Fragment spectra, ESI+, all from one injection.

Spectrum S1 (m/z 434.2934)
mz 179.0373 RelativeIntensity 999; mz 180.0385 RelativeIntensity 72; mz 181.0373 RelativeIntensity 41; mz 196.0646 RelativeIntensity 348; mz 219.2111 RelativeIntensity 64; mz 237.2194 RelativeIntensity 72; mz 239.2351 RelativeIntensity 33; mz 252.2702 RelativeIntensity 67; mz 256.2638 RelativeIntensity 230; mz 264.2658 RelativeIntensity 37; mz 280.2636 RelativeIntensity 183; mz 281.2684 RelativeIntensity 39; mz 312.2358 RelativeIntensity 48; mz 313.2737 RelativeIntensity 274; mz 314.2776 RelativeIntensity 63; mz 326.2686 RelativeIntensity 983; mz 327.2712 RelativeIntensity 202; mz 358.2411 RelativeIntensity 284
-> Ion C22H44NO5S+, likely [M+H]+ of C22H43NO5S; structure open. Class: Carboxylic acids and derivatives. RT 423 s.
Peak formulas, by exact mass: 179.0373: C6H11O4S+ | 196.0646: C6H14NO4S+ | 219.2111: C16H27+ | 256.2638: C16H34NO+ | 280.2636: C18H34NO+ | 312.2358: C18H34NOS+ | 313.2737: C19H37O3+ | 326.2686: C19H36NO3+ | 358.2411: C19H36NO3S+ loss of C3H8O2

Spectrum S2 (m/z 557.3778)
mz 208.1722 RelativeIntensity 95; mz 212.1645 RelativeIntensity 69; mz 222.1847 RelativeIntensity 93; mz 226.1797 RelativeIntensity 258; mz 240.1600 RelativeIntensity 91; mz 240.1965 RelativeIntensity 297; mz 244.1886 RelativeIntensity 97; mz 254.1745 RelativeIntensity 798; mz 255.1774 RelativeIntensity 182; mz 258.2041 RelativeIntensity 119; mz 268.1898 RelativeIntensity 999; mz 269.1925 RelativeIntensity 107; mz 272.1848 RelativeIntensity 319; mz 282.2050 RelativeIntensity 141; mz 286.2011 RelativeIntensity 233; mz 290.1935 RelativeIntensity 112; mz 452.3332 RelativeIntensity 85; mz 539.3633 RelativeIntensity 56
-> Ion C29H53N2O8+, likely [M+H]+ of C29H52N2O8; structure open. RT 434 s.
Peak formulas, by exact mass: 212.1645: C12H22NO2+ | 222.1847: C14H24NO+ | 226.1797: C13H24NO2+ | 240.1600: C13H22NO3+ | 240.1965: C14H26NO2+ | 254.1745: C14H24NO3+ | 268.1898: C15H26NO3+ | 272.1848: C14H26NO4+ | 282.2050: C16H28NO3+ | 286.2011: C15H28NO4+

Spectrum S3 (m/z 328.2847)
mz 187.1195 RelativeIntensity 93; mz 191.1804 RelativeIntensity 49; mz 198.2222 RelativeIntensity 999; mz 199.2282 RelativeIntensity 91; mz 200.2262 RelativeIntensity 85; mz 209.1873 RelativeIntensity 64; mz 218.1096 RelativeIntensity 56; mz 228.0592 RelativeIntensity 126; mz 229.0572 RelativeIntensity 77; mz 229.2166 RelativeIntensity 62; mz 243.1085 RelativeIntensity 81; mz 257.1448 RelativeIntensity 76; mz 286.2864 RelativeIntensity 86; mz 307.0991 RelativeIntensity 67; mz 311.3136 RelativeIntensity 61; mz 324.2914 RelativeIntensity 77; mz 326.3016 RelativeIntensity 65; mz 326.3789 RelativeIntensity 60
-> Composition C19H38NO3+; not identified further. RT 446 s.
Peak formulas, by exact mass: 198.2222: C13H28N+ | 229.2166: C14H29O2+ loss of C5H9NO

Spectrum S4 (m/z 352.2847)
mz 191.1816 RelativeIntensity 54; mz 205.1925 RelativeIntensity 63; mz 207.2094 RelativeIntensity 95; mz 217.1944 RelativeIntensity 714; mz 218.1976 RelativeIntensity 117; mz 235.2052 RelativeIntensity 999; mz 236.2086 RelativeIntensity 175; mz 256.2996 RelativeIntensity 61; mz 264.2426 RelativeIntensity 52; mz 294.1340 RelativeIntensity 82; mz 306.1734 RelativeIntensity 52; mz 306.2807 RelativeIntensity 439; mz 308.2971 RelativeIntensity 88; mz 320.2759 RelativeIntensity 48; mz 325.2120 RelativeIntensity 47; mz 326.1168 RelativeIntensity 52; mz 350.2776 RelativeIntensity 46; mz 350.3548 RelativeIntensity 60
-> Composition C21H38NO3+; not identified further. RT 456 s.
Peak formulas, by exact mass: 217.1944: C16H25+ | 235.2052: C16H27O+

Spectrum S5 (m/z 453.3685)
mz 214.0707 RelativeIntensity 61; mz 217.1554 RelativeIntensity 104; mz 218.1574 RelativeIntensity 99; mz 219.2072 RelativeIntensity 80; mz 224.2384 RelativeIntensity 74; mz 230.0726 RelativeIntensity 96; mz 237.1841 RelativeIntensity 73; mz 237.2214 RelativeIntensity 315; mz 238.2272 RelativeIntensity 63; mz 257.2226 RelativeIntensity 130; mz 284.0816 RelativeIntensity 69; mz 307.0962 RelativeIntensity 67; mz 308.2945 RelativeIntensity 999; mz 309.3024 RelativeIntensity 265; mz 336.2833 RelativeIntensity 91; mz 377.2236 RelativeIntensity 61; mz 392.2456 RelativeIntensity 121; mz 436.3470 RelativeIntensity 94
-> Composition C26H49N2O4+; not identified further. RT 464 s.
Peak formulas, by exact mass: 217.1554: C10H21N2O3+ | 219.2072: C11H27N2O2+ | 237.1841: C15H25O2+ | 237.2214: C16H29O+ | 257.2226: C14H29N2O2+ | 308.2945: C20H38NO+

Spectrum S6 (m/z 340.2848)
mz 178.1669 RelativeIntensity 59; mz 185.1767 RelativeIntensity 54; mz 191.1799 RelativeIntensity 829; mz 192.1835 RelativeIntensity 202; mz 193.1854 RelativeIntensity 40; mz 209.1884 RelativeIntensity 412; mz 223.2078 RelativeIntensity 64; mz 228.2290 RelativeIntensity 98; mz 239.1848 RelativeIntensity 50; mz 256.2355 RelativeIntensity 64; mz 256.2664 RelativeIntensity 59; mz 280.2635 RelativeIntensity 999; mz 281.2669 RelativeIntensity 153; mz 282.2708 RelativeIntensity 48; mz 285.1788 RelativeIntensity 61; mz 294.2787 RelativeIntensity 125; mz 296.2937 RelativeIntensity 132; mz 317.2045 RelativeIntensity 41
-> Composition C20H38NO3+; not identified further. RT 466 s.
Peak formulas, by exact mass: 191.1799: C14H23+ | 280.2635: C18H34NO+ loss of C2H4O2 | 294.2787: C19H36NO+ loss of CH2O2 | 296.2937: C19H38NO+ loss of CO2

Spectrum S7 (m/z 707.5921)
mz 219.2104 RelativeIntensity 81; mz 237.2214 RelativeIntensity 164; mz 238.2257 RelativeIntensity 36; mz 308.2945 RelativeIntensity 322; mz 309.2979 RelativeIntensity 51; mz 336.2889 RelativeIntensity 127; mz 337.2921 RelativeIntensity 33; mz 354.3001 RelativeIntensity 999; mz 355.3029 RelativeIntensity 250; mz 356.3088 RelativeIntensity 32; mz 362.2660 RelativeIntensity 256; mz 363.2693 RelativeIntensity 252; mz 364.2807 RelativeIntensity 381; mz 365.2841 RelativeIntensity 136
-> Composition C42H79N2O6+; not identified further. Class: Carboxylic acids and derivatives. RT 466 s.
Peak formulas, by exact mass: 219.2104: C16H27+ | 237.2214: C16H29O+ | 308.2945: C20H38NO+ | 336.2889: C21H38NO2+ | 354.3001: C21H40NO3+ | 363.2693: C26H35O+

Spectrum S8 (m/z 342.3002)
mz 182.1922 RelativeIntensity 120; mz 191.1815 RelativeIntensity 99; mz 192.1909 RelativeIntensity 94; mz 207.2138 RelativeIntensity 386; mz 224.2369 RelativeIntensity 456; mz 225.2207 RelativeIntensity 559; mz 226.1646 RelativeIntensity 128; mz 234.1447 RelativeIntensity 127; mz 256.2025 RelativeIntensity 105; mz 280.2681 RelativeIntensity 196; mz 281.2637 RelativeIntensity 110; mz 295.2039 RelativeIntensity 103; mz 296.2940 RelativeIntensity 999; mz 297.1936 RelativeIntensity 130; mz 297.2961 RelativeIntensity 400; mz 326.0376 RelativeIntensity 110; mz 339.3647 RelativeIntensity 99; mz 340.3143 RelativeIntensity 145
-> Composition C20H40NO3+; not identified further. RT 470 s.
Peak formulas, by exact mass: 224.2369: C15H30N+ | 225.2207: C15H29O+ | 296.2940: C19H38NO+ loss of CH2O2

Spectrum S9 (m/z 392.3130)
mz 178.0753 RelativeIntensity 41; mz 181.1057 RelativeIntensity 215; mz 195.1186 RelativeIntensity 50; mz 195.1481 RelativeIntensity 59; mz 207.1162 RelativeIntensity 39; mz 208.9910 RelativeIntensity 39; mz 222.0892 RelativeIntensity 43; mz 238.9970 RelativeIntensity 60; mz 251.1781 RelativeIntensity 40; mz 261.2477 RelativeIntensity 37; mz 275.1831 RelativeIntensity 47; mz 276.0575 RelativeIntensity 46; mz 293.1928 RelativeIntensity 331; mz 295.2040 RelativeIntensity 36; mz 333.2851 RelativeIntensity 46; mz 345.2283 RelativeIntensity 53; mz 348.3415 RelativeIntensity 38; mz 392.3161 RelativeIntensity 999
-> Unassigned. RT 525 s.

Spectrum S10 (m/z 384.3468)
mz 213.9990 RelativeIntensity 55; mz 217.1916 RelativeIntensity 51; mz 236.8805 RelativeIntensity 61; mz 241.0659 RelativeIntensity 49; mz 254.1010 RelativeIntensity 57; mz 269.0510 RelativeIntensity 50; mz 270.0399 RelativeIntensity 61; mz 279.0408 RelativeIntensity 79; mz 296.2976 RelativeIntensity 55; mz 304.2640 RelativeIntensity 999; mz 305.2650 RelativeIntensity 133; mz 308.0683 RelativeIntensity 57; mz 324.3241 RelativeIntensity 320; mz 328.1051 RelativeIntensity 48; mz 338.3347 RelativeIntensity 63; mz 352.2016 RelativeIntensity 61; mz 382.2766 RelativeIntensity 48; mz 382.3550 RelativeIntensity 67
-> Composition C23H46NO3+; not identified further. RT 543 s.
Peak formulas, by exact mass: 304.2640: C20H34NO+ loss of C3H12O2

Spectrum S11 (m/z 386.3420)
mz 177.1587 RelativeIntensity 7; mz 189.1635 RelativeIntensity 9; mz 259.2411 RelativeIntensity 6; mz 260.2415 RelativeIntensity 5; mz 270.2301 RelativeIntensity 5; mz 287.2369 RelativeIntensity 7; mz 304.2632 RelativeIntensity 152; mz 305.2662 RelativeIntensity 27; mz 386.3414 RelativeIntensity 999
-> Ion C26H44NO+, likely [M+H]+ of C26H43NO; structure open. RT 549 s.
Chance of each structure for C26H43NO [M+H]+: CC1CCC2C(CCC3C2CCC2(C)C(C(=O)NC4CCCCC4)CCC32)C1: 0.05 | CCC1(C)CC=C2C(CCC3C(C)(C(=O)NC4CCCCC4)CCCC23C)C1 (in silico): 0.05 | C=C1CCC2C(CC)(CCC3C(C)(C(=O)NC4CCCCC4)CCCC23C)C1: 0.03 | something else: 0.87
Peak formulas, by exact mass: 189.1635: C14H21+ | 287.2369: C20H31O+ loss of C6H13N | 304.2632: C20H34NO+ loss of C6H10 | 386.3414: C26H44NO+ precursor

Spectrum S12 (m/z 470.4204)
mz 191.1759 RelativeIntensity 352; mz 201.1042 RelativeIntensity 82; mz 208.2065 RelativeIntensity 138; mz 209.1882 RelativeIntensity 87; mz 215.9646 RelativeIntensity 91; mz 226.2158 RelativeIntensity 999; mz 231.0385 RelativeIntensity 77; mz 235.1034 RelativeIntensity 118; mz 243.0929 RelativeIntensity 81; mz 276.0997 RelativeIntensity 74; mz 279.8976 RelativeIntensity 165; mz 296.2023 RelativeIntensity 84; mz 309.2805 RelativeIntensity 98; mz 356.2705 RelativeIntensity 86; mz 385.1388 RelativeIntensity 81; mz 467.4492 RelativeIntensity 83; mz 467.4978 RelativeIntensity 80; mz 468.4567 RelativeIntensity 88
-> Composition C28H56NO4+; not identified further. RT 576 s.
Peak formulas, by exact mass: 208.2065: C14H26N+ | 226.2158: C14H28NO+

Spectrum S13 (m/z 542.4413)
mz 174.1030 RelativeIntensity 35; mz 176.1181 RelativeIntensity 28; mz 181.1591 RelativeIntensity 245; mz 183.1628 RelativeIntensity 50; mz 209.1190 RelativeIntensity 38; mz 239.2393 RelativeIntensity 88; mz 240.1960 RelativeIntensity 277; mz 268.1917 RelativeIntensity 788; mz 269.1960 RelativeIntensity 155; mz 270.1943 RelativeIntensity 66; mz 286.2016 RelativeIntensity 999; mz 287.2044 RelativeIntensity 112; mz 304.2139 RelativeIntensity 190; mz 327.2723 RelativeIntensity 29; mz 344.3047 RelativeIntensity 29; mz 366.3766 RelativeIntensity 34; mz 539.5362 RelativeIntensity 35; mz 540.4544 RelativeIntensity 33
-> Ion C31H60NO6+, likely [M+H]+ of C31H59NO6; structure open. RT 582 s.
Chance of each structure for C31H59NO6 [M+H]+: CCCCCCCCCCCCCCCC(=O)OC(CCCCCCCCC)CC(=O)NC(CO)C(=O)O (in silico): 0.12 | something else: 0.88
Peak formulas, by exact mass: 181.1591: C12H21O+ | 240.1960: C14H26NO2+ | 268.1917: C15H26NO3+ | 286.2016: C15H28NO4+

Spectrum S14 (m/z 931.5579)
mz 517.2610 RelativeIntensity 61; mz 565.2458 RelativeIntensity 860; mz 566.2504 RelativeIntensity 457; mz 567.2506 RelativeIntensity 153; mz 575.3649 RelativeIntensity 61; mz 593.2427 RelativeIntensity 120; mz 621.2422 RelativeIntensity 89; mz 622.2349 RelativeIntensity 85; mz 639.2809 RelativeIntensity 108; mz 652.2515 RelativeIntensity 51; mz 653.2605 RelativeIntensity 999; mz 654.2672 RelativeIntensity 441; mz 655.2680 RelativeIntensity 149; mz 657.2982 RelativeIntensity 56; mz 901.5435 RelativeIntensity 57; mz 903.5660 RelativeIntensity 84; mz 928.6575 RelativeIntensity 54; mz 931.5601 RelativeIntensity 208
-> Not annotated. RT 604 s.

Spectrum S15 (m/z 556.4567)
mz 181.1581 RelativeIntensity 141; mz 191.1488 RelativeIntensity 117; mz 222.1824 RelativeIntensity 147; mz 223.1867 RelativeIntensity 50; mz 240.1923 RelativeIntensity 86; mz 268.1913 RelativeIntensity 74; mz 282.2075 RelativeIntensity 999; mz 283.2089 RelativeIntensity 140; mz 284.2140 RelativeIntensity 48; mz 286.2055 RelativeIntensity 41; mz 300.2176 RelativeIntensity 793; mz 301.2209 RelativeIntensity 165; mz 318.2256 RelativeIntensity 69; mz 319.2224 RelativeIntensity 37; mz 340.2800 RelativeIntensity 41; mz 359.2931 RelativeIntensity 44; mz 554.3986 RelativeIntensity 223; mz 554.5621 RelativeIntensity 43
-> Ion C32H62NO6+, likely [M+H]+ of C32H61NO6; structure open. RT 606 s.
Peak formulas, by exact mass: 181.1581: C12H21O+ | 268.1913: C15H26NO3+ | 282.2075: C16H28NO3+ | 300.2176: C16H30NO4+

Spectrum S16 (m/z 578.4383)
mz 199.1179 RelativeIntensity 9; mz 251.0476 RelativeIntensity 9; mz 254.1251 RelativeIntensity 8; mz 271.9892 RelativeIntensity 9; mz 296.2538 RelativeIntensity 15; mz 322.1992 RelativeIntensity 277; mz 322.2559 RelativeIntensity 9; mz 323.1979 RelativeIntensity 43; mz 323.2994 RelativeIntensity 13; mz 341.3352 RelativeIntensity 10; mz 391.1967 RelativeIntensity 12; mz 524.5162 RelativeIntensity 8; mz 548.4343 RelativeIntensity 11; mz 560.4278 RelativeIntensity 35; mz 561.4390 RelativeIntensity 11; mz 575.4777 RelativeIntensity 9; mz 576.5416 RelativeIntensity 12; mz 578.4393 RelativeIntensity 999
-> Ion C32H61NNaO6+, likely [M+Na]+ of C32H61NO6; structure open. Another ion of the same compound would help confirm this. RT 606 s.
Peak formulas, by exact mass: 322.1992: C16H29NNaO4+ | 560.4278: C32H59NNaO5+ loss of H2O | 578.4393: C32H61NNaO6+ precursor

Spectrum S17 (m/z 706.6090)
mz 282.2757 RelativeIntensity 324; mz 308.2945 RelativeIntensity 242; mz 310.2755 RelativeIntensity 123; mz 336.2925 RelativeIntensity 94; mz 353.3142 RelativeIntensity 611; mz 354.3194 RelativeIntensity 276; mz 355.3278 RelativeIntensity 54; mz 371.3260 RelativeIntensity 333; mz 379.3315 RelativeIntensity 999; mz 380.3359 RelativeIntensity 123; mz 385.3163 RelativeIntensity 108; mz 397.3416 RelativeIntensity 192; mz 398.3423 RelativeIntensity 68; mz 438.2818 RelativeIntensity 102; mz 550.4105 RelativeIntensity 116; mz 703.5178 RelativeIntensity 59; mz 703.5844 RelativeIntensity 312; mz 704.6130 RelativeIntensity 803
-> Unknown. RT 634 s.

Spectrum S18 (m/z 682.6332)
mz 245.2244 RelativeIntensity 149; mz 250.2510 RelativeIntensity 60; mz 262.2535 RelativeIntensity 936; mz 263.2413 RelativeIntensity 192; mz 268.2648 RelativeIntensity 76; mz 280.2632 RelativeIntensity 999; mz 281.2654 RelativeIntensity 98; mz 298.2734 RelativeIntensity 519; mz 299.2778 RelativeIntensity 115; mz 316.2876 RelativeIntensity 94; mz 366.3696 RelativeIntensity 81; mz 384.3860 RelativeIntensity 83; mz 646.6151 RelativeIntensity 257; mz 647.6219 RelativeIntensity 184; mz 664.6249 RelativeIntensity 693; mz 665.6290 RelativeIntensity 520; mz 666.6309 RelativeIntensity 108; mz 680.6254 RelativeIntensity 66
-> Ion C42H84NO5+, likely [M+H]+ of C42H83NO5; structure open. Class: Sphingolipids. RT 635 s.
Peak formulas, by exact mass: 262.2535: C18H32N+ | 280.2632: C18H34NO+ | 298.2734: C18H36NO2+ | 646.6151: C42H80NO3+ loss of 2 H2O | 664.6249: C42H82NO4+ loss of H2O

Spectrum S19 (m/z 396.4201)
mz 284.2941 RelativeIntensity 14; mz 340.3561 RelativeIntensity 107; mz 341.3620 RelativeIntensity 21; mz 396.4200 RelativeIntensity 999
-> Ion C26H54NO+, likely [M+H]+ of C26H53NO; structure open. Class: Fatty Acyls. RT 646 s.
Chance of each structure for C26H53NO [M+H]+: N,N-dibutyloctadecanamide, CCCCCCCCCCCCCCCCCC(=O)N(CCCC)CCCC: 0.09 | N,N-bis(2-methylpropyl)octadecanamide, CCCCCCCCCCCCCCCCCC(=O)N(CC(C)C)CC(C)C: 0.03 | something else: 0.88
Peak formulas, by exact mass: 284.2941: C18H38NO+ | 340.3561: C22H46NO+ loss of C4H8 | 396.4200: C26H54NO+ precursor

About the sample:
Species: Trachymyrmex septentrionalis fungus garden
Mass spectrometer: maXis
Method: C18 reversed phase, ESI, maXis Q-TOF
Extract: dichloromethane/methanol
Material: fungus garden
Dataset: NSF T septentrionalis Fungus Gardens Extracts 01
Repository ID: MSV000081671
